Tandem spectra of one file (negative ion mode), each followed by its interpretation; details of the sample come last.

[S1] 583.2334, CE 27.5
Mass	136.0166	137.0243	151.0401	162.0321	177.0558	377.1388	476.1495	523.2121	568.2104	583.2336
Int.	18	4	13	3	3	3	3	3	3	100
annotation	C7H4O3-•	C7H5O3-	C8H7O3-	C9H6O3-•	C10H9O3-	C23H21O5-	C27H24O8-•	C33H31O6-	C34H32O8-•	C35H35O8- (precursor)
-> Tentative composition C35H35O8-. Estimated probability 0.60.

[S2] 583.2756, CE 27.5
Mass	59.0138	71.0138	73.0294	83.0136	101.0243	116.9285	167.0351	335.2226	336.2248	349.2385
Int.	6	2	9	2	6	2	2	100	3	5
annotation	C2H3O2-	-	C3H5O2-	-	C4H5O3-	-	-	C20H31O4-	-	C21H33O4-
-> Ion C29H43O12-, likely [M-H]- of C29H44O12; structure open. Estimated probability 0.83.

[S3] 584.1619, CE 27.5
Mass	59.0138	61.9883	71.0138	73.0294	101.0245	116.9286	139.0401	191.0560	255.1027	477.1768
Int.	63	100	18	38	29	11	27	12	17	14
annotation	C2H3O2-	-	C3H3O2-	C3H5O2-	C4H5O3-	-	C7H7O3-	C7H11O6-	C16H15O3-	C24H29O10-
-> Tentative composition C25H30NO15-. Estimated probability 0.60.

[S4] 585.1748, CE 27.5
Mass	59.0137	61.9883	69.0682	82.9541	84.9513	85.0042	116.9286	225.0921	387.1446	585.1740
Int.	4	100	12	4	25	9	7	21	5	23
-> Unknown.

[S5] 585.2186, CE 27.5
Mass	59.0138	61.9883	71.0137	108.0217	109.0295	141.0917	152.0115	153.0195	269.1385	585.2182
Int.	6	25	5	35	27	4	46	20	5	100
annotation	C2H3O2-	-	C3H3O2-	C6H4O2-•	C6H5O2-	C8H13O2-	C7H4O4-•	C7H5O4-	-	C27H37O14- (precursor)
-> Composition C27H37O14-; not identified further. Estimated probability 0.96.

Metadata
Study organism: Stemona japonica
Acquired on: Q Exactive
Study: Reference metabolome of Stemona japonica, several tissues, redundant spectra removed
